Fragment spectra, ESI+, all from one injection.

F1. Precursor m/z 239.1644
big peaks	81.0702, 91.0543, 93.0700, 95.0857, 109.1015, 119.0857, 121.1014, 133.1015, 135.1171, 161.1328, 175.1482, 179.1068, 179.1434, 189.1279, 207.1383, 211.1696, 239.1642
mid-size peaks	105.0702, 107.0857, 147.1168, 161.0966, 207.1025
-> Composition C14H23O3+; not identified further. Elutes at 558 s.
Annotated peaks: m/z 81.0702 C6H9+; m/z 91.0543 C7H7+; m/z 93.0700 C7H9+; m/z 95.0857 C7H11+; m/z 105.0702 C8H9+; m/z 107.0857 C8H11+; m/z 109.1015 C8H13+; m/z 119.0857 C9H11+; m/z 121.1014 C9H13+; m/z 133.1015 C10H13+; m/z 135.1171 C10H15+; m/z 147.1168 C11H15+ loss of C3H8O3; m/z 161.0966 C11H13O+ loss of C3H10O2; m/z 161.1328 C12H17+ loss of C2H6O3; m/z 175.1482 C13H19+ loss of CH2O2 + H2O; m/z 179.1068 C11H15O2+ loss of C3H8O; m/z 179.1434 C12H19O+ loss of C2H4O2; m/z 189.1279 C13H17O+ loss of CH6O2; m/z 207.1383 C13H19O2+ loss of CH4O; m/z 211.1696 C13H23O2+ loss of CO; m/z 239.1642 precursor

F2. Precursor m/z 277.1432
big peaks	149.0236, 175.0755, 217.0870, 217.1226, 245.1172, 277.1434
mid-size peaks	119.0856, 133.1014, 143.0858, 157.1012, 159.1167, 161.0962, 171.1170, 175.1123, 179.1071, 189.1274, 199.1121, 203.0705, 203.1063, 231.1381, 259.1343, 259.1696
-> Composition C16H21O4+; not identified further. Elutes at 558 s.
Annotated peaks: m/z 119.0856 C9H11+; m/z 133.1014 C10H13+; m/z 143.0858 C11H11+; m/z 149.0236 C8H5O3+; m/z 157.1012 C12H13+; m/z 159.1167 C12H15+; m/z 161.0962 C11H13O+; m/z 171.1170 C13H15+; m/z 175.0755 C11H11O2+; m/z 175.1123 C12H15O+; m/z 179.1071 C11H15O2+ loss of C5H6O2; m/z 189.1274 C13H17O+ loss of C3H4O3; m/z 199.1121 C14H15O+ loss of C2H6O3; m/z 203.0705 C12H11O3+ loss of C4H10O; m/z 203.1063 C13H15O2+ loss of C3H6O2; m/z 217.0870 C13H13O3+ loss of C3H8O; m/z 217.1226 C14H17O2+ loss of C2H4O2; m/z 231.1381 C15H19O2+ loss of CH2O2; m/z 245.1172 C15H17O3+ loss of CH4O; m/z 259.1343 C16H19O3+ loss of H2O; m/z 277.1434 precursor

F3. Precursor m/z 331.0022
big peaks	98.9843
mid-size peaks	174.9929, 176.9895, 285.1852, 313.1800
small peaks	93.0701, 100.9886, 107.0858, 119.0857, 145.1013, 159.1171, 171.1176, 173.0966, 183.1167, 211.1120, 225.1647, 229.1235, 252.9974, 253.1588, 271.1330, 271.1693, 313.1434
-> No annotation. Elutes at 561 s.

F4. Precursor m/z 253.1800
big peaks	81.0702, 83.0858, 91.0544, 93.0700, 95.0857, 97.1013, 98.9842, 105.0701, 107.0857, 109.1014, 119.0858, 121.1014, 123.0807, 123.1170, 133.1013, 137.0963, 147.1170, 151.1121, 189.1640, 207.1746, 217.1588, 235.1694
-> Composition C15H25O3+; not identified further. Elutes at 562 s.
Annotated peaks: m/z 81.0702 C6H9+; m/z 83.0858 C6H11+; m/z 91.0544 C7H7+; m/z 93.0700 C7H9+; m/z 95.0857 C7H11+; m/z 97.1013 C7H13+; m/z 105.0701 C8H9+; m/z 107.0857 C8H11+; m/z 109.1014 C8H13+; m/z 119.0858 C9H11+; m/z 121.1014 C9H13+; m/z 123.0807 C8H11O+; m/z 123.1170 C9H15+; m/z 133.1013 C10H13+; m/z 137.0963 C9H13O+; m/z 147.1170 C11H15+; m/z 151.1121 C10H15O+; m/z 189.1640 C14H21+ loss of CH2O2 + H2O; m/z 207.1746 C14H23O+ loss of CH2O2; m/z 217.1588 C15H21O+ loss of 2 H2O; m/z 235.1694 C15H23O2+ loss of H2O

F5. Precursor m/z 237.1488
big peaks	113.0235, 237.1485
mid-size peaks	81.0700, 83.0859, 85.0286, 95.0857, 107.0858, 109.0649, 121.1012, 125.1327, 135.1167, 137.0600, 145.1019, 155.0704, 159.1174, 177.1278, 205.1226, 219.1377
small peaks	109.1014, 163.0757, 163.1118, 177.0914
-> Composition C14H21O3+; not identified further. Elutes at 562 s.
Annotated peaks: m/z 81.0700 C6H9+; m/z 83.0859 C6H11+; m/z 85.0286 C4H5O2+; m/z 95.0857 C7H11+; m/z 107.0858 C8H11+; m/z 109.0649 C7H9O+; m/z 109.1014 C8H13+; m/z 113.0235 C5H5O3+; m/z 121.1012 C9H13+; m/z 125.1327 C9H17+; m/z 135.1167 C10H15+; m/z 137.0600 C8H9O2+; m/z 145.1019 C11H13+ loss of C3H8O3; m/z 155.0704 C8H11O3+ loss of C6H10; m/z 159.1174 C12H15+ loss of C2H6O3; m/z 163.0757 C10H11O2+ loss of C4H10O; m/z 163.1118 C11H15O+ loss of C3H6O2; m/z 177.0914 C11H13O2+ loss of C3H8O; m/z 177.1278 C12H17O+ loss of C2H4O2; m/z 205.1226 C13H17O2+ loss of CH4O; m/z 219.1377 C14H19O2+ loss of H2O; m/z 237.1485 precursor

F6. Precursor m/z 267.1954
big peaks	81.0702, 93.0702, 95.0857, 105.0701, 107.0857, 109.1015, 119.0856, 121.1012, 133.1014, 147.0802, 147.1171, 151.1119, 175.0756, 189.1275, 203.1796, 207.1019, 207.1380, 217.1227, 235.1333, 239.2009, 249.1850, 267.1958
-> Composition C16H27O3+; not identified further. Elutes at 566 s.
Annotated peaks: m/z 81.0702 C6H9+; m/z 93.0702 C7H9+; m/z 95.0857 C7H11+; m/z 105.0701 C8H9+; m/z 107.0857 C8H11+; m/z 109.1015 C8H13+; m/z 119.0856 C9H11+; m/z 121.1012 C9H13+; m/z 133.1014 C10H13+; m/z 147.1171 C11H15+; m/z 151.1119 C10H15O+; m/z 189.1275 C13H17O+ loss of C3H10O2; m/z 203.1796 C15H23+ loss of CH2O2 + H2O; m/z 207.1380 C13H19O2+ loss of C3H8O; m/z 239.2009 C15H27O2+ loss of CO; m/z 249.1850 C16H25O2+ loss of H2O; m/z 267.1958 precursor

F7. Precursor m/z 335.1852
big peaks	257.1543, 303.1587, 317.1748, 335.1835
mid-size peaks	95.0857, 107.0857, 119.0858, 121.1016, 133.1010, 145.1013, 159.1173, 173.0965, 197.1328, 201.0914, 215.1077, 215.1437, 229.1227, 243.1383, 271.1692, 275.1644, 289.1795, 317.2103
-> No annotation. Elutes at 566 s.

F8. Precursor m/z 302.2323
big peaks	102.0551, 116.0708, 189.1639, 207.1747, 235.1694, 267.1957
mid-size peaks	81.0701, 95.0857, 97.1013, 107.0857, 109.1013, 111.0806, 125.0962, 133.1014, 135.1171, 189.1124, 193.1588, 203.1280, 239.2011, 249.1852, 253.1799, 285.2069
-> Composition C16H32NO4+; not identified further. Elutes at 567 s.
Annotated peaks: m/z 81.0701 C6H9+; m/z 95.0857 C7H11+; m/z 97.1013 C7H13+; m/z 107.0857 C8H11+; m/z 109.1013 C8H13+; m/z 111.0806 C7H11O+; m/z 125.0962 C8H13O+; m/z 133.1014 C10H13+; m/z 135.1171 C10H15+; m/z 189.1124 C9H17O4+; m/z 189.1639 C14H21+; m/z 193.1588 C13H21O+; m/z 203.1280 C10H19O4+ loss of C6H13N; m/z 207.1747 C14H23O+ loss of C2H9NO3; m/z 235.1694 C15H23O2+ loss of CH9NO2; m/z 239.2011 C15H27O2+ loss of CH5NO2; m/z 249.1852 C16H25O2+ loss of 2 H2O + NH3; m/z 253.1799 C15H25O3+ loss of CH7NO; m/z 267.1957 C16H27O3+ loss of H2O + NH3; m/z 285.2069 C16H29O4+ loss of NH3

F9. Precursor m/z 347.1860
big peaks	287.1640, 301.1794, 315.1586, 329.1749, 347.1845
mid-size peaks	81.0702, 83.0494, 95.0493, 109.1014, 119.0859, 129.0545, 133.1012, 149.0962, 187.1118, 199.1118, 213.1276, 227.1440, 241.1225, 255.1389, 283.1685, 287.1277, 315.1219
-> Composition C20H27O5+; not identified further. Elutes at 567 s.
Annotated peaks: m/z 81.0702 C6H9+; m/z 83.0494 C5H7O+; m/z 95.0493 C6H7O+; m/z 109.1014 C8H13+; m/z 119.0859 C9H11+; m/z 129.0545 C6H9O3+; m/z 133.1012 C10H13+; m/z 149.0962 C10H13O+; m/z 187.1118 C13H15O+; m/z 199.1118 C14H15O+; m/z 213.1276 C15H17O+; m/z 227.1440 C16H19O+; m/z 241.1225 C16H17O2+; m/z 255.1389 C17H19O2+ loss of C3H8O3; m/z 283.1685 C19H23O2+ loss of CH2O2 + H2O; m/z 287.1277 C17H19O4+ loss of C3H8O; m/z 287.1640 C18H23O3+ loss of C2H4O2; m/z 301.1794 C19H25O3+ loss of CH2O2; m/z 315.1586 C19H23O4+ loss of CH4O; m/z 329.1749 C20H25O4+ loss of H2O; m/z 347.1845 precursor

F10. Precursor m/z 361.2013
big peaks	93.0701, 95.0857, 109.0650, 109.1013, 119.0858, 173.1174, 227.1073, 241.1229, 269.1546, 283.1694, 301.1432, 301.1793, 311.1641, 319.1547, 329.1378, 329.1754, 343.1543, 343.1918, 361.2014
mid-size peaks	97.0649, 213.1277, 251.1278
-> Composition C21H29O5+; not identified further. Elutes at 568 s.
Annotated peaks: m/z 93.0701 C7H9+; m/z 95.0857 C7H11+; m/z 97.0649 C6H9O+; m/z 109.0650 C7H9O+; m/z 109.1013 C8H13+; m/z 119.0858 C9H11+; m/z 173.1174 C9H17O3+; m/z 213.1277 C15H17O+; m/z 227.1073 C15H15O2+; m/z 241.1229 C16H17O2+; m/z 251.1278 C14H19O4+; m/z 269.1546 C18H21O2+ loss of C3H8O3; m/z 283.1694 C19H23O2+ loss of C2H6O3; m/z 301.1432 C18H21O4+ loss of C3H8O; m/z 301.1793 C19H25O3+ loss of C2H4O2; m/z 311.1641 C20H23O3+ loss of CH6O2; m/z 319.1547 C18H23O5+ loss of C3H6; m/z 329.1754 C20H25O4+ loss of CH4O; m/z 343.1918 C21H27O4+ loss of H2O; m/z 361.2014 precursor

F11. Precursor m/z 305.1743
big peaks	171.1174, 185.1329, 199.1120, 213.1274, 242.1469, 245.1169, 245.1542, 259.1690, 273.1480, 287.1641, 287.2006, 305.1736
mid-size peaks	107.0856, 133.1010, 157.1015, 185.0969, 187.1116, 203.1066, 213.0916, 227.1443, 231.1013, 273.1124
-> Composition C18H25O4+; not identified further. Elutes at 569 s.
Annotated peaks: m/z 107.0856 C8H11+; m/z 133.1010 C10H13+; m/z 157.1015 C12H13+; m/z 171.1174 C13H15+; m/z 185.0969 C13H13O+; m/z 185.1329 C14H17+; m/z 187.1116 C13H15O+; m/z 199.1120 C14H15O+; m/z 203.1066 C13H15O2+; m/z 213.1274 C15H17O+ loss of C3H8O3; m/z 227.1443 C16H19O+ loss of C2H6O3; m/z 231.1013 C14H15O3+ loss of C4H10O; m/z 245.1169 C15H17O3+ loss of C3H8O; m/z 245.1542 C16H21O2+ loss of C2H4O2; m/z 259.1690 C17H23O2+ loss of CH2O2; m/z 273.1480 C17H21O3+ loss of CH4O; m/z 287.1641 C18H23O3+ loss of H2O; m/z 305.1736 precursor

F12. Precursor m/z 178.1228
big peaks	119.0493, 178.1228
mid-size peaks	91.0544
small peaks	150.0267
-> Composition C11H16NO+; not identified further. Elutes at 569 s.
Structure candidates for C11H16NO [M]+, most likely first: trimethyl(phenacyl)azanium, C[N+](C)(C)CC(=O)c1ccccc1: 0.31; something else: 0.69
Annotated peaks: m/z 91.0544 C7H7+ loss of C4H9NO; m/z 119.0493 C8H7O+ loss of C3H9N; m/z 178.1228 precursor

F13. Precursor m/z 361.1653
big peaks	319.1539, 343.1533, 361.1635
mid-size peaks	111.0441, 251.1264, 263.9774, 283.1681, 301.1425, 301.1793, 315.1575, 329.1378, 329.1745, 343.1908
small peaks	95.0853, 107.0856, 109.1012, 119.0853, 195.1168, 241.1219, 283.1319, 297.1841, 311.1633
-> Composition C20H25O6+; not identified further. Elutes at 570 s.
Annotated peaks: m/z 95.0853 C7H11+; m/z 107.0856 C8H11+; m/z 109.1012 C8H13+; m/z 111.0441 C6H7O2+; m/z 119.0853 C9H11+; m/z 195.1168 C15H15+; m/z 241.1219 C16H17O2+; m/z 319.1539 C18H23O5+ loss of C2H2O; m/z 329.1378 C19H21O5+ loss of CH4O; m/z 343.1533 C20H23O5+ loss of H2O; m/z 361.1635 precursor

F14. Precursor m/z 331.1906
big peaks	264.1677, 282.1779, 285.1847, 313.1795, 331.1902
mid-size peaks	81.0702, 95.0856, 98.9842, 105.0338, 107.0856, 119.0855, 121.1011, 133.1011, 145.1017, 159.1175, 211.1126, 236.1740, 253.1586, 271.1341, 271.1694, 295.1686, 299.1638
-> Composition C20H27O4+; not identified further. Elutes at 570 s.
Annotated peaks: m/z 81.0702 C6H9+; m/z 95.0856 C7H11+; m/z 105.0338 C7H5O+; m/z 107.0856 C8H11+; m/z 119.0855 C9H11+; m/z 121.1011 C9H13+; m/z 133.1011 C10H13+; m/z 145.1017 C11H13+; m/z 159.1175 C12H15+; m/z 211.1126 C15H15O+; m/z 253.1586 C18H21O+ loss of C2H6O3; m/z 271.1341 C17H19O3+ loss of C3H8O; m/z 271.1694 C18H23O2+ loss of C2H4O2; m/z 285.1847 C19H25O2+ loss of CH2O2; m/z 295.1686 C20H23O2+ loss of 2 H2O; m/z 299.1638 C19H23O3+ loss of CH4O; m/z 313.1795 C20H25O3+ loss of H2O; m/z 331.1902 precursor

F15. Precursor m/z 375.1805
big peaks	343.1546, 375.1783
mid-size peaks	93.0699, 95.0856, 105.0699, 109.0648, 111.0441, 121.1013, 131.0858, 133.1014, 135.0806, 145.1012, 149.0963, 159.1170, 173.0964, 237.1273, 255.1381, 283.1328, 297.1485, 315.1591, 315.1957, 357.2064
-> No confident match or formula. Elutes at 570 s.

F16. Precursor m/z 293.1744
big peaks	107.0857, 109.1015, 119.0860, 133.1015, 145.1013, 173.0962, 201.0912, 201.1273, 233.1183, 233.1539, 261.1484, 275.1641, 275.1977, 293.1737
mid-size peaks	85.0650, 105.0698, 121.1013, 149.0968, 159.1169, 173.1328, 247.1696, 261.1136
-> Composition C17H25O4+; not identified further. Elutes at 571 s.
Annotated peaks: m/z 85.0650 C5H9O+; m/z 105.0698 C8H9+; m/z 107.0857 C8H11+; m/z 109.1015 C8H13+; m/z 119.0860 C9H11+; m/z 121.1013 C9H13+; m/z 133.1015 C10H13+; m/z 145.1013 C11H13+; m/z 149.0968 C10H13O+; m/z 159.1169 C12H15+; m/z 173.0962 C12H13O+; m/z 173.1328 C13H17+; m/z 201.1273 C14H17O+ loss of C3H8O3; m/z 233.1183 C14H17O3+ loss of C3H8O; m/z 233.1539 C15H21O2+ loss of C2H4O2; m/z 247.1696 C16H23O2+ loss of CH2O2; m/z 261.1484 C16H21O3+ loss of CH4O; m/z 275.1641 C17H23O3+ loss of H2O; m/z 293.1737 precursor

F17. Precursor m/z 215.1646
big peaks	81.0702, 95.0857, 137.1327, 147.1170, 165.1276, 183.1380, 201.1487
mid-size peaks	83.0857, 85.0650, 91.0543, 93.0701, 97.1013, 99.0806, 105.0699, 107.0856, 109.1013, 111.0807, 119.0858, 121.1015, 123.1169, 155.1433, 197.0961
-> Likely formula C12H22O3 ([M+H]+, ion C12H23O3+). Elutes at 572 s.
Annotated peaks: m/z 81.0702 C6H9+; m/z 83.0857 C6H11+; m/z 85.0650 C5H9O+; m/z 91.0543 C7H7+; m/z 93.0701 C7H9+; m/z 95.0857 C7H11+; m/z 97.1013 C7H13+; m/z 99.0806 C6H11O+; m/z 105.0699 C8H9+; m/z 107.0856 C8H11+; m/z 109.1013 C8H13+; m/z 111.0807 C7H11O+; m/z 119.0858 C9H11+ loss of C3H12O3; m/z 121.1015 C9H13+ loss of C3H10O3; m/z 123.1169 C9H15+ loss of C3H8O3; m/z 137.1327 C10H17+ loss of C2H6O3; m/z 147.1170 C11H15+ loss of CH8O3; m/z 155.1433 C10H19O+ loss of C2H4O2; m/z 165.1276 C11H17O+ loss of CH6O2; m/z 183.1380 C11H19O2+ loss of CH4O; m/z 201.1487 C11H21O3+ loss of CH2

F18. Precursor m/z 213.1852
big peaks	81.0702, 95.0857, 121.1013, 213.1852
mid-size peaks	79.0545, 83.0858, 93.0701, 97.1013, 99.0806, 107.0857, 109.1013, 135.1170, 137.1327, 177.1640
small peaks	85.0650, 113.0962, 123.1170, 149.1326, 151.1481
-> Likely formula C13H24O2 ([M+H]+, ion C13H25O2+). Elutes at 572 s.
Annotated peaks: m/z 79.0545 C6H7+; m/z 81.0702 C6H9+; m/z 83.0858 C6H11+; m/z 85.0650 C5H9O+; m/z 93.0701 C7H9+; m/z 95.0857 C7H11+; m/z 97.1013 C7H13+; m/z 99.0806 C6H11O+; m/z 107.0857 C8H11+; m/z 109.1013 C8H13+; m/z 113.0962 C7H13O+; m/z 135.1170 C10H15+ loss of C3H10O2; m/z 137.1327 C10H17+ loss of C3H8O2; m/z 177.1640 C13H21+ loss of 2 H2O; m/z 213.1852 precursor

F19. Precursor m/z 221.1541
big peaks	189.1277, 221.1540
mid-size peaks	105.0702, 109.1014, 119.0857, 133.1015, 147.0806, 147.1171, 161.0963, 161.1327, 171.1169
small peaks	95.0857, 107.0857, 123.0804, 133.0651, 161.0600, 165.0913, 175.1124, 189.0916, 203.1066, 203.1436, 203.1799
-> Composition C14H21O2+; not identified further. Elutes at 572 s.
Annotated peaks: m/z 95.0857 C7H11+; m/z 105.0702 C8H9+; m/z 107.0857 C8H11+; m/z 109.1014 C8H13+; m/z 119.0857 C9H11+; m/z 123.0804 C8H11O+ loss of C6H10O; m/z 133.0651 C9H9O+ loss of C5H12O; m/z 133.1015 C10H13+ loss of C4H8O2; m/z 147.0806 C10H11O+ loss of C4H10O; m/z 147.1171 C11H15+ loss of C3H6O2; m/z 161.0963 C11H13O+ loss of C3H8O; m/z 161.1327 C12H17+ loss of C2H4O2; m/z 165.0913 C10H13O2+ loss of C4H8; m/z 171.1169 C13H15+ loss of CH6O2; m/z 175.1124 C12H15O+ loss of C2H6O; m/z 189.1277 C13H17O+ loss of CH4O; m/z 203.1436 C14H19O+ loss of H2O; m/z 221.1540 precursor

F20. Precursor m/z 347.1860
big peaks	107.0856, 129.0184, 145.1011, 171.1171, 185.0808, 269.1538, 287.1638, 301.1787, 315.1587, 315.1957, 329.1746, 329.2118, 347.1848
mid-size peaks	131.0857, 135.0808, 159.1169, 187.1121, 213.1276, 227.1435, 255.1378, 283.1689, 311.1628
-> Composition C20H27O5+; not identified further. Elutes at 574 s.
Annotated peaks: m/z 107.0856 C8H11+; m/z 129.0184 C5H5O4+; m/z 131.0857 C10H11+; m/z 135.0808 C9H11O+; m/z 145.1011 C11H13+; m/z 159.1169 C12H15+; m/z 171.1171 C13H15+; m/z 185.0808 C9H13O4+; m/z 187.1121 C13H15O+; m/z 213.1276 C15H17O+; m/z 227.1435 C16H19O+; m/z 255.1378 C17H19O2+ loss of C3H8O3; m/z 269.1538 C18H21O2+ loss of C2H6O3; m/z 283.1689 C19H23O2+ loss of CH2O2 + H2O; m/z 287.1638 C18H23O3+ loss of C2H4O2; m/z 315.1587 C19H23O4+ loss of CH4O; m/z 329.1746 C20H25O4+ loss of H2O; m/z 347.1848 precursor

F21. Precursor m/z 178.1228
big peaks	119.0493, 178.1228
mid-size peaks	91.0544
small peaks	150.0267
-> Composition C11H16NO+; not identified further. Elutes at 574 s.
Structure candidates for C11H16NO [M]+, most likely first: trimethyl(phenacyl)azanium, C[N+](C)(C)CC(=O)c1ccccc1: 0.31; something else: 0.69
Annotated peaks: m/z 91.0544 C7H7+ loss of C4H9NO; m/z 119.0493 C8H7O+ loss of C3H9N; m/z 178.1228 precursor

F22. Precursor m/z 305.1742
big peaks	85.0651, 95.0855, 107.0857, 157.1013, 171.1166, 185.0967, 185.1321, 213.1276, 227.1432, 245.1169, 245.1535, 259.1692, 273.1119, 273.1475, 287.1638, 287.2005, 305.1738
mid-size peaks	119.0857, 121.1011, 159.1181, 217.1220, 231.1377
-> Composition C18H25O4+; not identified further. Elutes at 574 s.
Annotated peaks: m/z 85.0651 C5H9O+; m/z 95.0855 C7H11+; m/z 107.0857 C8H11+; m/z 119.0857 C9H11+; m/z 121.1011 C9H13+; m/z 157.1013 C12H13+; m/z 171.1166 C13H15+; m/z 185.0967 C13H13O+; m/z 185.1321 C14H17+; m/z 213.1276 C15H17O+ loss of C3H8O3; m/z 217.1220 C14H17O2+ loss of C4H8O2; m/z 227.1432 C16H19O+ loss of C2H6O3; m/z 231.1377 C15H19O2+ loss of C3H6O2; m/z 245.1169 C15H17O3+ loss of C3H8O; m/z 245.1535 C16H21O2+ loss of C2H4O2; m/z 259.1692 C17H23O2+ loss of CH2O2; m/z 287.1638 C18H23O3+ loss of H2O; m/z 305.1738 precursor

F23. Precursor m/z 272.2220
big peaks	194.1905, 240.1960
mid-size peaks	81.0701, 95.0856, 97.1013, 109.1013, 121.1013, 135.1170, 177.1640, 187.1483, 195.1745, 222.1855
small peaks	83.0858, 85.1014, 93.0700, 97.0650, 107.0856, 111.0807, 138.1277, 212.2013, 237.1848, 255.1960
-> Composition C15H30NO3+; not identified further. Elutes at 580 s.
Annotated peaks: m/z 81.0701 C6H9+; m/z 95.0856 C7H11+; m/z 97.1013 C7H13+; m/z 107.0856 C8H11+; m/z 109.1013 C8H13+; m/z 121.1013 C9H13+; m/z 135.1170 C10H15+; m/z 177.1640 C13H21+ loss of C2H9NO3; m/z 187.1483 C14H19+ loss of CH11NO3; m/z 194.1905 C13H24N+ loss of C2H6O3; m/z 195.1745 C13H23O+ loss of C2H7NO2; m/z 222.1855 C14H24NO+ loss of CH6O2; m/z 237.1848 C15H25O2+ loss of H2O + NH3; m/z 240.1960 C14H26NO2+ loss of CH4O

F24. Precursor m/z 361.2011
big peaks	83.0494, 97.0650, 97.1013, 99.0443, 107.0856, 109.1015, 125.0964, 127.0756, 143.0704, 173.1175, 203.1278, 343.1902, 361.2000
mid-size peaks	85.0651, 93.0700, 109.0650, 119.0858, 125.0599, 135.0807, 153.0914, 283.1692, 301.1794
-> Composition C21H29O5+; not identified further. Elutes at 580 s.
Annotated peaks: m/z 83.0494 C5H7O+; m/z 85.0651 C5H9O+; m/z 93.0700 C7H9+; m/z 97.0650 C6H9O+; m/z 97.1013 C7H13+; m/z 99.0443 C5H7O2+; m/z 107.0856 C8H11+; m/z 109.0650 C7H9O+; m/z 109.1015 C8H13+; m/z 119.0858 C9H11+; m/z 125.0599 C7H9O2+; m/z 125.0964 C8H13O+; m/z 127.0756 C7H11O2+; m/z 135.0807 C9H11O+; m/z 143.0704 C7H11O3+; m/z 153.0914 C9H13O2+; m/z 173.1175 C9H17O3+; m/z 203.1278 C10H19O4+; m/z 283.1692 C19H23O2+ loss of C2H6O3; m/z 301.1794 C19H25O3+ loss of C2H4O2; m/z 343.1902 C21H27O4+ loss of H2O; m/z 361.2000 precursor

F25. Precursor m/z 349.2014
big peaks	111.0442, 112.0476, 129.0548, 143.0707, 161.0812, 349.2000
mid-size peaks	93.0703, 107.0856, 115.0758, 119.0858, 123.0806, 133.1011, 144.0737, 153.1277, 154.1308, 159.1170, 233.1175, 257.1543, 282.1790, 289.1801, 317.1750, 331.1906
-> Composition C20H29O5+; not identified further. Elutes at 581 s.
Annotated peaks: m/z 93.0703 C7H9+; m/z 107.0856 C8H11+; m/z 111.0442 C6H7O2+; m/z 115.0758 C6H11O2+; m/z 119.0858 C9H11+; m/z 123.0806 C8H11O+; m/z 129.0548 C6H9O3+; m/z 133.1011 C10H13+; m/z 143.0707 C7H11O3+; m/z 153.1277 C10H17O+; m/z 159.1170 C12H15+; m/z 161.0812 C7H13O4+; m/z 233.1175 C14H17O3+; m/z 257.1543 C17H21O2+ loss of C3H8O3; m/z 289.1801 C18H25O3+ loss of C2H4O2; m/z 317.1750 C19H25O4+ loss of CH4O; m/z 331.1906 C20H27O4+ loss of H2O; m/z 349.2000 precursor

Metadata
Source given for the study: environmental samples
Mass spectrometer: Q-Exactive
Preparation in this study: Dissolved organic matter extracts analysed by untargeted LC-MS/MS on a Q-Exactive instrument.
Method: Q-Exactive LC-MS/MS
Material: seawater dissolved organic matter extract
Project: DOM Scripps Pier - 02162016
Accession: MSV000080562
